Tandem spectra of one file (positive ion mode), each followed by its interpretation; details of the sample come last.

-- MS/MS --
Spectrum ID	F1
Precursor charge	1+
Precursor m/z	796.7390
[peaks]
{523.4727, 100} = C33H63O4+
{95.0861, 81} = C7H11+
{57.0707, 54} = C4H9+
{71.0862, 52} = C5H11+
{551.5038, 50} = C35H67O4+
{109.1016, 48} = C8H13+
{81.0706, 39} = C6H9+
{85.1019, 39} = C6H13+
{97.1018, 39} = C7H13+
{83.0862, 35} = C6H11+
{537.4872, 26}
{69.0707, 25} = C5H9+
{123.1172, 24} = C9H15+
{96.9223, 22}
{111.1172, 18} = C8H15+
{67.0551, 18} = C5H7+
{137.1328, 17} = C10H17+
{239.2370, 15} = C16H31O+
Result: Lipid: TG 46:0 (C49H94O6, [M+NH4]+). Only the total of carbons and double bonds is known. Eluted at 1750 s.

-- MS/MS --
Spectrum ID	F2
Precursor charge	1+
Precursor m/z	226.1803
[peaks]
{180.1748, 100} = C12H22N+ (CH2O2 lost)
{226.1803, 84} = C13H24NO2+ precursor
{163.1482, 46} = C12H19+ (CH5NO2 lost)
{81.0705, 33} = C6H9+
{83.0862, 26} = C6H11+
{95.0860, 24} = C7H11+
{97.1017, 23} = C7H13+
{198.1853, 20} = C12H24NO+ (CO lost)
{121.1014, 19} = C9H13+
{107.0860, 17} = C8H11+
{181.1588, 16} = C12H21O+ (CH3NO lost)
{208.1694, 14}
{173.1328, 13} = C13H17+ (2 H2O + NH3 lost)
{66.9343, 13}
{111.0809, 12} = C7H11O+
{67.0550, 11} = C5H7+
{93.0705, 10} = C7H9+
{91.0548, 10} = C7H7+
Result: Ion formula C13H24NO2+; adduct and structure open. Eluted at 1750 s.
Ranked candidates: 13-amino-13-oxotridecanoic acid, NC(=O)CCCCCCCCCCCC(=O)O as [M+H-H2O]+ (in silico) (9%) | azacyclotetradecane-2,14-dione, O=C1CCCCCCCCCCCC(=O)N1 as [M+H]+ (3%) | 12-(methylamino)-12-oxododecanoic acid, CNC(=O)CCCCCCCCCCC(=O)O as [M+H-H2O]+ (3%) | none of these (85%)

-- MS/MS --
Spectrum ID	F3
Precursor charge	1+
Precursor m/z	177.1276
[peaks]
{177.1275, 100} = C12H17O+ precursor
{59.0500, 17} = C3H7O+
{98.9847, 13}
{159.1170, 10} = C12H15+ (H2O lost)
{149.0235, 8}
{149.0963, 4} = C10H13O+ (C2H4 lost)
{131.0857, 3} = C10H11+ (C2H6O lost)
{119.0858, 3} = C9H11+ (C3H6O lost)
{117.0702, 2} = C9H9+ (C3H8O lost)
{91.0548, 1} = C7H7+ (C5H10O lost)
{162.1040, 1}
{159.0806, 1}
{121.1015, 1} = C9H13+ (C3H4O lost)
{107.0859, 1} = C8H11+ (C4H6O lost)
{135.0401, 1}
{57.0707, 1} = C4H9+
{135.0806, 1}
{135.1171, 1}
Result: Ion formula C12H17O+; adduct and structure open. Eluted at 1753 s.

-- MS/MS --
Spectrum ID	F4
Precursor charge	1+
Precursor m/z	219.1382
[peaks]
{177.0912, 100} = C11H13O2+ (C3H6 lost)
{219.1381, 75} = C14H19O2+ precursor
{163.0755, 24} = C10H11O2+ (C4H8 lost)
{164.0834, 22} = C10H12O2+•
{141.0005, 10}
{191.1067, 8} = C12H15O2+ (C2H4 lost)
{57.0708, 7} = C4H9+
{201.1640, 4}
{95.0498, 3}
{135.1171, 3}
{117.0298, 3}
{203.1431, 3}
{121.1015, 2}
{173.1327, 2}
{71.0863, 2}
{135.0806, 2}
{53.0395, 2}
{95.0861, 2}
Result: Ion formula C14H19O2+; adduct and structure open. Eluted at 1753 s.
Ranked candidates for C14H18O2 [M+H]+: 2,2,7,7-tetramethyl-3,6-dihydrofuro[3,2-g][1]benzofuran, CC1(C)Cc2ccc3c(c2O1)OC(C)(C)C3 (12%) | 3,8-dimethyl-2,3,4,7,8,9-hexahydropyrano[2,3-g]chromene, CC1COc2cc3c(cc2C1)OCC(C)C3 (5%) | 2,2-dimethyl-7-(2-methylprop-2-enoxy)-3H-1-benzofuran, C=C(C)COc1cccc2c1OC(C)(C)C2 (4%) | none of these (79%)

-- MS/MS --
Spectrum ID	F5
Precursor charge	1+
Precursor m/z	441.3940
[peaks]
{111.0445, 100} = C6H7O2+
{101.0602, 78} = C5H9O2+
{129.0549, 65} = C6H9O3+
{71.0863, 37} = C5H11+
{97.1017, 35} = C7H13+
{57.0708, 33} = C4H9+
{95.0861, 31} = C7H11+
{83.0862, 31} = C6H11+
{125.0964, 29} = C8H13O+
{85.1018, 27} = C6H13+
{109.1016, 27} = C8H13+
{81.0706, 20} = C6H9+
{189.1125, 17} = C9H17O4+
{115.0394, 17} = C5H7O3+
{69.0707, 17} = C5H9+
{67.0551, 16} = C5H7+
{55.0552, 15} = C4H7+
{123.1172, 14} = C9H15+
Result: Likely formula C27H52O4 ([M+H]+, ion C27H53O4+). Likely class: Fatty Acyls. Eluted at 1754 s.

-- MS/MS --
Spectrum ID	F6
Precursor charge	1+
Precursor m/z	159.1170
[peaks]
{159.1170, 100} = C12H15+ precursor
{131.0857, 50} = C10H11+ (C2H4 lost)
{117.0702, 30} = C9H9+ (C3H6 lost)
{119.0858, 6} = C9H11+ (C3H4 lost)
{91.0548, 5} = C7H7+ (C5H8 lost)
{131.1180, 3}
{114.0666, 3}
{95.0497, 3}
{105.0702, 3} = C8H9+ (C4H6 lost)
{144.0934, 2}
{72.0451, 2}
{95.0860, 2}
{93.0373, 1}
{102.0555, 1}
{102.0918, 1}
{99.0559, 1}
{57.0343, 1}
{72.0815, 1}
Result: Ion formula C12H15+; adduct and structure open. Eluted at 1754 s.

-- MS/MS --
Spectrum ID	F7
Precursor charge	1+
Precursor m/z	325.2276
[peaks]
{86.0970, 100} = C5H12N+
{233.1650, 49} = C14H21N2O+ (C7H8 lost)
{91.0548, 47} = C7H7+
{325.2276, 18} = C21H29N2O+ precursor
{84.0814, 6} = C5H10N+
{101.0602, 2}
{223.0752, 2}
{111.0445, 2}
{233.0597, 2}
{81.0705, 1}
{57.0707, 1}
Result: Ion formula C21H29N2O+; adduct and structure open. Likely class: Carboxylic acids and derivatives. Eluted at 1756 s.

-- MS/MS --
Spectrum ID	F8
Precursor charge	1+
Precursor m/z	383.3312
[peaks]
{383.3310, 100} = C27H43O+ precursor
{81.0705, 22} = C6H9+
{95.0860, 21} = C7H11+
{71.0863, 19} = C5H11+
{67.0550, 19} = C5H7+
{57.0708, 18} = C4H9+
{113.0601, 15}
{109.1015, 14} = C8H13+
{85.1017, 12} = C6H13+
{327.0780, 8}
{85.0654, 8} = C5H9O+
{155.1431, 7} = C10H19O+
{83.0861, 5} = C6H11+
{97.1016, 5} = C7H13+
{95.0496, 4} = C6H7O+
{365.3201, 4}
{69.0706, 4} = C5H9+
{123.1170, 3} = C9H15+
Result: Ion formula probably C27H43O+. Eluted at 1760 s.

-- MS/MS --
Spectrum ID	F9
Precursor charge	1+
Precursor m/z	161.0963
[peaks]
{161.0962, 100} = C11H13O+ precursor
{133.0649, 41} = C9H9O+ (C2H4 lost)
{119.0858, 8} = C9H11+ (C2H2O lost)
{133.1013, 4} = C10H13+ (CO lost)
{105.0703, 3} = C8H9+ (C3H4O lost)
{91.0548, 2} = C7H7+ (C4H6O lost)
{143.0859, 1}
{117.0703, 1}
{67.9534, 1}
Result: Ion formula C11H13O+; adduct and structure open. Eluted at 1763 s.

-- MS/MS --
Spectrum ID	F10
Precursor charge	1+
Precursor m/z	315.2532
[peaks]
{139.1119, 100} = C9H15O+
{203.1279, 96} = C10H19O4+
{121.1015, 45} = C9H13+
{80.9485, 30}
{185.1173, 24} = C10H17O3+
{187.1118, 20}
{81.0705, 16} = C6H9+
{254.2117, 15}
{157.1225, 15} = C9H17O2+
{149.0962, 13} = C10H13O+
{212.2008, 11}
{57.0708, 9} = C4H9+
{82.9455, 8}
{111.0444, 8} = C6H7O2+
{167.1068, 7} = C10H15O2+
{254.2479, 7}
{131.0858, 7} = C10H11+
{97.1017, 7} = C7H13+
Result: Likely formula C18H34O4 ([M+H]+, ion C18H35O4+). Likely class: Fatty Acyls. Eluted at 1770 s.
Ranked candidates for C18H34O4 [M+H]+: Dibutyl sebacate, CCCCOC(=O)CCCCCCCCC(=O)OCCCC (27%) | bis(2-methylpropyl) decanedioate, CC(C)COC(=O)CCCCCCCCC(=O)OCC(C)C (6%) | 1-O-butyl 10-O-(2-methylpropyl) decanedioate, CCCCOC(=O)CCCCCCCCC(=O)OCC(C)C (3%) | none of these (64%)

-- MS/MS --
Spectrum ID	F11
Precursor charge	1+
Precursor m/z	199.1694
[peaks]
{69.0706, 100} = C5H9+
{111.1172, 98} = C8H15+ (C4H8O2 lost)
{74.0971, 71}
{80.9485, 47}
{100.0761, 24}
{82.9455, 23}
{83.0861, 12} = C6H11+
{55.0551, 9} = C4H7+
{199.1696, 8} = C12H23O2+ precursor
{107.0860, 7} = C8H11+ (C4H12O2 lost)
{57.0707, 7} = C4H9+
{81.0705, 7} = C6H9+
{97.1016, 7} = C7H13+
{163.1484, 6} = C12H19+ (2 H2O lost)
{135.1170, 6} = C10H15+ (C2H8O2 lost)
{93.0704, 6} = C7H9+
{95.0860, 6} = C7H11+
{71.0499, 5} = C4H7O+
Result: Ion formula C12H23O2+; adduct and structure open. Eluted at 1770 s.
Ranked candidates: CC(C)C(=O)OCC(C)(C)C(O)C(C)C as [M+H-H2O]+ (12%) | [(E)-6-methylhept-4-enyl] 2-methylpropanoate, CC(C)C=CCCCOC(=O)C(C)C as [M+H]+ (3%) | none of these (85%)

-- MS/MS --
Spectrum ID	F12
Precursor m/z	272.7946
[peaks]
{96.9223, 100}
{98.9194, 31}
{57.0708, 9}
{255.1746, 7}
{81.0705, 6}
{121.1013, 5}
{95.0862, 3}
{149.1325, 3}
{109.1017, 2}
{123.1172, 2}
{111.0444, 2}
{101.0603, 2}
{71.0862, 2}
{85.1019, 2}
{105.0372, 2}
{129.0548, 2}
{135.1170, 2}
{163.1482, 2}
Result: Unknown. Eluted at 1777 s.

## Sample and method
Organism listed for the study: Bathymodiolus antarcticus|1684310
Instrument: Q Exactive
Preparation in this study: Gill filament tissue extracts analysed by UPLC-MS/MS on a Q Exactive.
Run details: material: gill filament
Study: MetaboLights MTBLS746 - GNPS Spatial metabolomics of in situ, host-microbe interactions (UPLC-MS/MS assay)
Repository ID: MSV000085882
